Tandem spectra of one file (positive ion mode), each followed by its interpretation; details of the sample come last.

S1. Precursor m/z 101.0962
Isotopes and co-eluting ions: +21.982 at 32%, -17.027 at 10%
55.055 = 100 <C4H7+ (C2H6O lost)>, 83.086 = 91 <C6H11+ (H2O lost)>, 59.050 = 49 <C3H7O+ (C3H6 lost)>, 56.965 = 22,
70.012 = 15, 101.096 = 15 <precursor>, 83.025 = 12, 89.002 = 11,
57.070 = 9 <C4H9+ (C2H4O lost)>
-> Ion C6H13O+, likely [M+H]+ of C6H12O; structure open. Elutes at 1002 s. CE 30.
Structure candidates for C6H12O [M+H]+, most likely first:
- Methyl isobutyl ketone, CC(=O)CC(C)C 0.34
- 3-Hexen-1-ol, CCC=CCCO 0.03
- Ethyl isopropyl ketone, CCC(=O)C(C)C 0.03
- other 0.60

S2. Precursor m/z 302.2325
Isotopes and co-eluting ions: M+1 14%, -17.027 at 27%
113.060 = 100 <C6H9O2+>, 67.054 = 63 <C5H7+>, 131.070 = 45 <C6H11O3+>, 85.065 = 35 <C5H9O+>,
285.207 = 29 <C16H29O4+ (NH3 lost)>, 95.049 = 23 <C6H7O+>, 81.070 = 23 <C6H9+>, 95.086 = 20 <C7H11+>,
137.133 = 16 <C10H17+>, 106.086 = 15, 284.293 = 12, 267.199 = 10,
155.143 = 9 <C10H19O+>, 99.992 = 8
-> Ion formula C16H32NO4+; adduct and structure open. Elutes at 1003 s. CE 30.

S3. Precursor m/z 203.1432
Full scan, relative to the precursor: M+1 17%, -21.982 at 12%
203.143 = 100 <precursor>, 157.101 = 21 <C12H13+ (C2H6O lost)>, 159.117 = 19 <C12H15+ (C2H4O lost)>, 185.133 = 19 <C14H17+ (H2O lost)>,
69.070 = 17 <C5H9+>, 95.049 = 16 <C6H7O+>, 119.086 = 15 <C9H11+ (C5H8O lost)>, 145.101 = 13 <C11H13+ (C3H6O lost)>,
143.086 = 11 <C11H11+ (C3H8O lost)>, 105.070 = 10 <C8H9+ (C6H10O lost)>, 107.086 = 10 <C8H11+ (C6H8O lost)>, 175.148 = 9 <C13H19+ (CO lost)>,
97.065 = 8 <C6H9O+>, 161.096 = 8 <C11H13O+ (C3H6 lost)>
-> Ion formula C14H19O+; adduct and structure open. Elutes at 1004 s. CE 30.

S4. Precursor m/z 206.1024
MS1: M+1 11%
73.028 = 100 <C3H5O2+>, 206.102 = 91 <precursor>, 160.097 = 90 <C7H14NO3+ (CH2O2 lost)>, 88.076 = 16 <C4H10NO+>,
114.092 = 11 <C6H12NO+ (C2H4O4 lost)>, 116.053 = 11, 124.083 = 7
-> Ion C8H16NO5+, likely [M+H]+ of C8H15NO5; structure open. Likely class: Carboxylic acids and derivatives. Elutes at 1002 s. CE 30.
Structure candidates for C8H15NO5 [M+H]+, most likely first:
- O=COCCN(CCO)CCOC=O (in silico) 0.12
- other 0.88

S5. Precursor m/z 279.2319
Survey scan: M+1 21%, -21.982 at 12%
279.232 = 100 <precursor>, 81.070 = 33 <C6H9+>, 57.070 = 31 <C4H9+>, 95.086 = 28 <C7H11+>,
149.024 = 27, 113.096 = 22 <C7H13O+>, 109.101 = 21 <C8H13+>, 67.054 = 20 <C5H7+>,
85.102 = 17 <C6H13+>, 261.221 = 9 <C18H29O+ (H2O lost)>, 123.117 = 9 <C9H15+>, 135.116 = 9 <C10H15+>,
133.101 = 9 <C10H13+>, 121.101 = 8 <C9H13+>
-> Ion formula C18H31O2+; adduct and structure open. Likely class: Fatty Acyls. Elutes at 1004 s. CE 30.

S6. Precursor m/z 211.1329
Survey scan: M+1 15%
211.133 = 100 <precursor>, 123.080 = 40 <C8H11O+ (C4H8O2 lost)>, 153.091 = 34 <C9H13O2+ (C3H6O lost)>, 95.086 = 9 <C7H11+>,
193.123 = 7 <C12H17O2+ (H2O lost)>, 165.128 = 7 <C11H17O+ (CH2O2 lost)>, 69.070 = 6 <C5H9+>, 81.070 = 6 <C6H9+>,
125.096 = 5 <C8H13O+ (C4H6O2 lost)>, 109.101 = 4 <C8H13+>, 83.086 = 4 <C6H11+>, 129.926 = 3,
57.070 = 3 <C4H9+>, 133.845 = 3
-> Ion formula C12H19O3+; adduct and structure open. Elutes at 1004 s. CE 30.

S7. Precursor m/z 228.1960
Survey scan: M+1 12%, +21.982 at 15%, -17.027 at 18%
95.086 = 100 <C7H11+>, 175.148 = 86 <C13H19+ (2 H2O + NH3 lost)>, 109.101 = 62 <C8H13+>, 193.159 = 55 <C13H21O+ (H2O + NH3 lost)>,
228.197 = 54 <precursor>, 83.086 = 37 <C6H11+>, 81.071 = 35 <C6H9+>, 69.070 = 31 <C5H9+>,
67.054 = 26 <C5H7+>, 97.102 = 25 <C7H13+>, 211.171 = 24, 55.055 = 21 <C4H7+>,
57.070 = 20 <C4H9+>, 119.085 = 17 <C9H11+>
-> Ion formula C13H26NO2+; adduct and structure open. Likely class: Fatty Acyls. Elutes at 1003 s. CE 30.

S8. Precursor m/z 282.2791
282.279 = 100 <precursor>, 238.252 = 11 <C16H32N+ (C2H4O lost)>, 210.035 = 9, 200.201 = 7 <C12H26NO+ (C6H10 lost)>,
67.054 = 5 <C5H7+>, 224.084 = 5
-> Ion formula C18H36NO+; adduct and structure open. Elutes at 1002 s. CE 30.

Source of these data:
MS platform: Thermo Q Exactive Orbitrap
Study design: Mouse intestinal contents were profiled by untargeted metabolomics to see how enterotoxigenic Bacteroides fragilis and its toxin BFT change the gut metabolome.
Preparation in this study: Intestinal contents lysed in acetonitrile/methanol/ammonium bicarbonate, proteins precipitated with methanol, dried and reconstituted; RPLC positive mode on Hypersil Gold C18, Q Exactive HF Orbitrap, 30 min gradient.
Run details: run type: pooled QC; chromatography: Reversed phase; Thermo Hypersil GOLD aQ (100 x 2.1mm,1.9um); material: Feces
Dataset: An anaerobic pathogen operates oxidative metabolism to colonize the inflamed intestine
